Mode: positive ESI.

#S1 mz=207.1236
'165.1129','1000' [C8H13N4+ loss of C2H2O]
'124.0866','572' [C6H10N3+ loss of C4H5NO]
'148.0865','568' [C8H10N3+ loss of C2H5NO]
'83.0602','493' [C4H7N2+]
'207.1256','429' [C10H15N4O+ (precursor)]
'73.0647','312' [C4H9O+]
'95.0602','291' [C5H7N2+]
'104.1067','288'
'111.0914','275' [C6H11N2+ loss of C4H4N2O]
'70.0650','272' [C4H8N+]
'120.0805','270' [C8H10N+ loss of C2H5N3O]
'164.1181','257' [C9H14N3+ loss of HNCO]
'166.0974','252' [C8H12N3O+ loss of C2H3N]
'123.0915','227' [C7H11N2+ loss of C3H4N2O]
'109.0759','223' [C6H9N2+ loss of C4H6N2O]
'137.0816','210' [C6H9N4+ loss of C4H6O]
'107.0598','202' [C6H7N2+]
'56.0496','112' [C3H6N+]
'80.9476','110'
'112.0864','110' [C5H10N3+ loss of C5H5NO]
'122.0706','107' [C6H8N3+ loss of C4H7NO]
'115.9638','99'
'179.0925','98' [C8H11N4O+ loss of C2H4]
'137.1067','97' [C8H13N2+ loss of C2H2N2O]
'190.1336','93'
'136.0862','92' [C7H10N3+ loss of C3H5NO]
'190.0960','91' [C10H12N3O+ loss of NH3]
'97.0757','87' [C5H9N2+]
'82.0649','83' [C5H8N+]
'161.0819','81' [C8H9N4+ loss of C2H6O]
'81.0445','76' [C4H5N2+]
'85.0761','74' [C4H9N2+]
'150.1025','74' [C8H12N3+ loss of C2H3NO]
'149.1062','74' [C9H13N2+ loss of CH2N2O]
'68.0493','72' [C4H6N+]
'98.0712','70' [C4H8N3+]
Assignment: Ion formula C10H15N4O+; adduct and structure open. Estimated probability 1.00. Eluted at 5.3 min.

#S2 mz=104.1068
'104.1067','1000' [C5H14NO+ (precursor)]
'58.0653','487' [C3H8N+ dimethyliminium]
'60.0809','272' [C3H10N+ protonated trimethylamine]
'87.0439','64'
'62.9292','54'
'86.0599','39'
'60.9578','33'
'86.0961','21' [C5H12N+ loss of H2O]
'61.0107','19'
'69.0335','18'
'56.0497','16'
'81.0142','12'
Assignment: Choline, C[N+](C)(C)CCO; C5H14NO, [M]+. No standard was run. Estimated probability 0.97. Eluted at 6.6 min.
Ranked candidates for C5H14NO [M]+: 97% Choline, C[N+](C)(C)CCO; 3% other

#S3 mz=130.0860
'84.0442','1000' [C4H6NO+ loss of C2H6O]
'97.0074','158'
'84.0806','81' [C5H10N+ loss of CH2O2]
'78.9969','70'
'130.0859','64' [C6H12NO2+ (precursor)]
'120.0233','39'
'56.0497','38'
'112.0754','20'
Assignment: Ion formula C6H12NO2+; adduct and structure open. Estimated probability 1.00. Eluted at 6.6 min.

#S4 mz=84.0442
'84.0442','1000' [C4H6NO+ (precursor)]
'56.0497','289' [C3H6N+ loss of CO]
'67.0541','12'
'55.0545','8'
Assignment: Ion formula C4H6NO+; adduct and structure open. May be an in-source fragment. Estimated probability 0.99. Eluted at 5.8 min.

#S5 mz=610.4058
'425.3976','1000' [C27H53O3+]
'88.0391','924' [C3H6NO2+]
'98.9839','541' [H4O4P+]
'57.0700','430' [C4H9+]
'106.0496','428' [C3H8NO3+]
'155.0099','391' [C3H8O5P+]
'71.0854','280' [C5H11+]
'505.3635','214' [C27H54O6P+]
'60.0445','188' [C2H6NO+]
'95.0854','134' [C7H11+]
'81.0696','133' [C6H9+]
'438.3934','127' [C27H52NO3+]
'85.1008','119' [C6H13+]
'67.0542','89' [C5H7+]
'173.0208','87' [C3H10O6P+]
'69.0697','84' [C5H9+]
'104.1068','78' [C5H14NO+]
'97.1009','77' [C7H13+]
'55.0544','76' [C4H7+]
'57.0336','71' [C3H5O+]
'86.0962','70' [C5H12N+]
'184.0730','70' [C5H15NO4P+]
'83.0852','69' [C6H11+]
'70.0650','68' [C4H8N+]
'109.1010','62' [C8H13+]
'84.0806','58' [C5H10N+]
'70.0285','51' [C3H4NO+]
'53.0022','23'
'242.0422','21'
'129.1019','21'
Assignment: [M+H]+ of LPS 24:0, C30H60NO9P. Estimated probability 0.95. Eluted at 5.8 min.

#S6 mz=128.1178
'111.0914','1000' [C6H11N2+ loss of NH3]
'70.0650','479' [C4H8N+ loss of C2H6N2]
'128.1179','160' [C6H14N3+ (precursor)]
'85.0758','111'
'82.0649','98' [C5H8N+ loss of CH6N2]
'58.0652','51' [C3H8N+ loss of C3H6N2]
'86.0597','49'
'100.0756','40'
'59.0605','39'
'57.0449','35'
'55.0544','34' [C4H7+ loss of C2H7N3]
'84.0806','31' [C5H10N+ loss of CH4N2]
'56.0496','23' [C3H6N+ loss of C3H8N2]
Assignment: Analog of 1-Methylhistamine (Cn1cnc(CCN)c1); mass difference +2.0157, +H2. (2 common, 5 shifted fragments) Likely C6H13N3, observed as [M+H]+. The scaffold is a hypothesis. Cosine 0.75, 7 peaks. Eluted at 5.3 min.

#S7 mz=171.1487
'171.1487','1000' [C9H19N2O+ (precursor)]
'72.0443','922' [C3H6NO+ loss of C6H13N]
'89.0707','782' [C3H9N2O+ loss of C6H10]
'83.0853','200' [C6H11+ loss of C3H8N2O]
'84.0442','187' [C4H6NO+ loss of C5H13N]
'55.0544','158' [C4H7+]
'130.0496','136'
'100.1118','109' [C6H14N+ loss of C3H5NO]
'113.1069','102' [C6H13N2+ loss of C3H6O]
'72.0806','65' [C4H10N+ loss of C5H9NO]
'94.0601','44'
'154.1335','43'
'93.0575','42'
'93.0521','29'
'92.0492','29'
'111.0911','28'
'70.0650','21'
Assignment: Likely formula C9H18N2O ([M+H]+, ion C9H19N2O+). Estimated probability 0.87. Eluted at 5.3 min.
Ranked candidates for C9H18N2O [M+H]+: 27% 3-Cyclohexyl-1,1-dimethylurea, CN(C)C(=O)NC1CCCCC1; 73% other

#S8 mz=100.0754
'100.0754','1000' [C5H10NO+ (precursor)]
'55.0544','156' [C4H7+ loss of CH3NO]
'83.0489','114' [C5H7O+ loss of NH3]
'82.0649','80' [C5H8N+ loss of H2O]
'56.0497','77' [C3H6N+ loss of C2H4O]
'83.0125','67'
'57.0700','64' [C4H9+ loss of HNCO]
'72.0806','62' [C4H10N+ loss of CO]
'72.0443','48' [C3H6NO+ loss of C2H4]
'89.0016','44'
'83.0853','43'
'88.0039','43'
'55.0181','34' [C3H3O+ loss of C2H7N]
'58.0652','28' [C3H8N+ loss of C2H2O]
'82.0286','21'
'83.0237','18'
'58.0289','17' [C2H4NO+ loss of C3H6]
'98.0068','17'
'77.0127','15'
'97.0093','14'
'69.0334','14' [C4H5O+ loss of CH5N]
'56.9649','14'
'68.0073','10'
'80.0492','9'
'57.0448','8'
Assignment: Ion formula C5H10NO+; adduct and structure open. Estimated probability 1.00. Eluted at 6.6 min.

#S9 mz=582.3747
'397.3660','1000' [C25H49O3+]
'88.0391','780' [C3H6NO2+]
'98.9839','514' [H4O4P+]
'106.0495','405' [C3H8NO3+]
'57.0700','388' [C4H9+]
'155.0100','374' [C3H8O5P+]
'71.0854','239' [C5H11+]
'285.9611','228'
'60.0445','204' [C2H6NO+]
'477.3322','176' [C25H50O6P+]
'95.0852','151' [C7H11+]
'81.0697','127' [C6H9+]
'410.3618','104' [C25H48NO3+]
'67.0542','101' [C5H7+]
'69.0698','94' [C5H9+]
'85.1010','87' [C6H13+]
'109.1011','83' [C8H13+]
'228.9410','79'
'55.0545','79' [C4H7+]
'185.9458','76'
'57.0337','72' [C3H5O+]
'83.0851','68' [C6H11+]
'241.9718','62'
'552.2213','55'
'173.0205','55' [C3H10O6P+]
'97.1009','53' [C7H13+]
'229.9352','52'
'70.0284','45' [C3H4NO+]
'326.9861','38'
'105.9794','25'
'104.1065','25'
'364.3572','24'
'123.1165','23'
'251.9556','21'
'87.9688','21'
'184.0731','21'
Assignment: [M+H]+ of LPS 22:0, C28H56NO9P. Estimated probability 0.94. Eluted at 5.6 min.

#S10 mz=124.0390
'124.0390','1000' [C6H6NO2+ (precursor)]
'96.0441','101' [C5H6NO+ loss of CO]
'80.0493','100' [C5H6N+ loss of CO2]
'81.0526','27'
'112.0390','13'
'78.0337','10' [C5H4N+ loss of CH2O2]
'97.0476','8'
'68.0494','6' [C4H6N+ loss of C2O2]
'96.0804','6'
Assignment: Ion formula C6H6NO2+; adduct and structure open. Estimated probability 1.00. Eluted at 6.5 min.

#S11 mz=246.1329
'246.1330','1000' [C11H20NO5+ (precursor)]
'84.0806','311' [C5H10N+]
'228.1224','307' [C11H18NO4+ loss of H2O]
'156.1015','119' [C8H14NO2+ loss of C3H6O3]
'86.0963','61' [C5H12N+]
'114.0910','44' [C6H12NO+]
'96.0806','39' [C6H10N+]
'176.9720','39'
'70.0649','34' [C4H8N+]
'128.9504','34'
'121.0644','29' [C8H9O+]
'168.1014','27' [C9H14NO2+ loss of C2H6O3]
'85.0644','27' [C5H9O+]
'113.0342','25'
'126.0909','24' [C7H12NO+]
'87.0996','22'
'85.0280','21' [C4H5O2+]
'114.0375','19'
'228.1014','13'
'120.0803','12'
'67.0540','12'
'186.1120','11'
'107.0488','11'
'98.0963','10'
'72.0806','10'
'121.0836','10'
'210.1125','10'
'84.9595','10'
'69.0333','10'
'200.1070','9'
'91.0540','9'
'81.0336','8'
'73.0282','8'
'98.0600','8'
'140.0698','7'
'116.0700','7'
Assignment: Ion formula C11H20NO5+; adduct and structure open. Estimated probability 0.99. Eluted at 6.1 min.

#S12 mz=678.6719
'292.2992','1000' [C20H38N+]
'264.2679','589' [C18H34N+]
'82.0649','380' [C5H8N+]
'310.3090','135' [C20H40NO+]
'81.0696','72' [C6H9+]
'79.0542','64' [C6H7+]
'660.6692','49'
'96.0807','47' [C6H10N+]
'67.0542','47' [C5H7+]
'55.0543','46' [C4H7+]
'56.0496','40' [C3H6N+]
'93.0697','38'
'107.1476','35'
'431.4055','35'
'622.0911','34'
'244.8378','33'
'280.7671','33'
'288.0577','33'
'86.8914','30'
Assignment: Likely formula C44H87NO3 ([M+H]+, ion C44H88NO3+). Estimated probability 0.93. Eluted at 5.4 min.

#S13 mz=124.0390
'124.0390','1000' [C6H6NO2+ (precursor)]
'80.0493','106' [C5H6N+ loss of CO2]
'96.0441','103' [C5H6NO+ loss of CO]
'81.0527','28'
'112.0390','15'
'78.0337','13' [C5H4N+ loss of CH2O2]
'83.0602','9'
'97.0476','9'
'96.0806','7'
'68.0495','6' [C4H6N+ loss of C2O2]
Assignment: Ion formula C6H6NO2+; adduct and structure open. Estimated probability 1.00. Eluted at 6.1 min.

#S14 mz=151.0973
'151.0972','1000' [C7H11N4+ (precursor)]
'111.0788','975'
'110.0710','563' [C5H8N3+ loss of C2H3N]
'124.0866','178' [C6H10N3+ loss of HCN]
'134.0709','151' [C7H8N3+ loss of NH3]
'109.0758','141' [C6H9N2+ loss of CH2N2]
'68.0495','134' [C4H6N+ loss of C3H5N3]
'69.0446','113' [C3H5N2+ loss of C4H6N2]
'83.0602','112' [C4H7N2+ loss of C3H4N2]
'82.0650','61' [C5H8N+ loss of C2H3N3]
'93.0445','57' [C5H5N2+ loss of C2H6N2]
'84.0554','51' [C3H6N3+ loss of C4H5N]
'110.0346','49'
'67.0290','43' [C3H3N2+ loss of C4H8N2]
'58.0653','41' [C3H8N+ loss of C4H3N3]
'108.0555','40' [C5H6N3+ loss of C2H5N]
'96.0554','39'
'81.0446','35'
'56.0496','34'
'95.0602','32'
'107.0603','28'
'97.0759','24'
'85.0759','22'
'123.0913','22'
Assignment: Ion formula C7H11N4+; adduct and structure open. Estimated probability 0.99. Eluted at 5.4 min.

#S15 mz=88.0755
'88.0755','1000' [C4H10NO+ (precursor)]
'70.0650','697' [C4H8N+ loss of H2O]
'71.0683','56'
'71.0490','51' [C4H7O+ loss of NH3]
'58.0653','50' [C3H8N+ loss of CH2O]
'71.0854','28'
'53.0388','27'
'60.0446','27'
'71.0127','23'
Assignment: Likely formula C4H9NO ([M+H]+, ion C4H10NO+). Estimated probability 0.98. Eluted at 5.4 min.
Ranked candidates for C4H9NO [M+H]+: 9% 2-(1-Aziridinyl)ethanol, OCCN1CC1; 4% pyrrolidin-3-ol, OC1CCNC1; 87% other

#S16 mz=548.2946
'461.2621','1000' [C21H43NaO7P+ loss of C3H5NO2]
'548.2945','901' [C24H48NNaO9P+ (precursor)]
'341.3040','456' [C21H41O3+]
'207.9976','396' [C3H8NNaO6P+]
'443.2517','359' [C21H41NaO6P+]
'120.9657','282'
'57.0700','244' [C4H9+]
'195.0032','127' [C3H9NaO6P+]
'95.0854','122' [C7H11+]
'71.0854','119' [C5H11+]
'85.1009','75' [C6H13+]
'176.9921','64' [C3H7NaO5P+]
'57.0336','55' [C3H5O+]
'81.0697','53' [C6H9+]
'97.1007','51' [C7H13+]
'530.2839','47' [C24H46NNaO8P+ loss of H2O]
'55.0544','31'
'110.0208','31'
'189.9865','30'
'381.2970','28'
'67.0541','24'
'83.0855','23'
'109.1008','22'
'69.0699','22'
Assignment: [M+Na]+ of LPS 18:0, C24H48NO9P. Estimated probability 0.92. Eluted at 5.6 min.

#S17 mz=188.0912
'188.0913','1000' [C8H14NO4+ (precursor)]
'142.0859','251' [C7H12NO2+ loss of CH2O2]
'84.9595','243'
'128.0702','236' [C6H10NO2+ loss of C2H4O2]
'142.1225','175'
'119.9673','166'
'170.0803','159' [C8H12NO3+ loss of H2O]
'110.0597','153' [C6H8NO+ loss of C2H6O3]
'106.9519','150'
'124.0755','141' [C7H10NO+ loss of CH2O2 + H2O]
'118.9669','139'
'116.9515','134'
'170.0634','126'
'123.9639','122'
'96.0441','121' [C5H6NO+ loss of C3H8O3]
'82.0651','120' [C5H8N+]
'84.0441','118' [C4H6NO+]
'86.0599','111' [C4H8NO+]
'152.0699','110' [C8H10NO2+ loss of 2 H2O]
'117.9514','108'
'164.9834','106'
'98.0597','106' [C5H8NO+ loss of C3H6O3]
'102.0547','105' [C4H8NO2+ loss of C4H6O2]
'120.9749','102'
'146.0597','102'
'140.0700','96' [C7H10NO2+ loss of CH4O2]
'81.0332','91' [C5H5O+]
'170.1170','89'
'72.0806','88' [C4H10N+]
'70.0651','88' [C4H8N+]
'142.9833','87'
'56.0496','80' [C3H6N+]
'113.9633','73'
'96.0804','69' [C6H10N+ loss of C2H4O4]
'114.0547','68' [C5H8NO2+ loss of C3H6O2]
'83.0488','68' [C5H7O+]
Assignment: Ion formula C8H14NO4+; adduct and structure open. Estimated probability 0.99. Eluted at 5.8 min.
Ranked candidates: 11% 2-(Acetylamino)-2,6-Dideoxy-Alpha-Galactopyranose, CC(=O)NC1C(O)OC(C)C(O)C1O as [M+H-H2O]+; 3% 2-(cyclopropylamino)pentanedioic acid, O=C(O)CCC(NC1CC1)C(=O)O as [M+H]+; 86% other

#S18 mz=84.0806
'84.0806','1000' [C5H10N+ (precursor)]
'56.0497','419' [C3H6N+ loss of C2H4]
'55.0545','17' [C4H7+ loss of CH3N]
'67.0542','16'
'69.0573','10'
'53.0024','9'
Assignment: Ion formula C5H10N+; adduct and structure open. Estimated probability 1.00. Eluted at 6.1 min.

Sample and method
Source: Mus musculus
Mass spectrometer: Q Exactive
Preparation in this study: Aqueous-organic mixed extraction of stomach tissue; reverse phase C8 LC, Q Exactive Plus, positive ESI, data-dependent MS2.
Health: uninfected
Material: stomach tissue
Stomach position: middle
Time: 89 days
Method: C8 reverse phase, positive ESI, Q Exactive Plus, ddMS2
Project: Mice GIMap Stomach Positive
MassIVE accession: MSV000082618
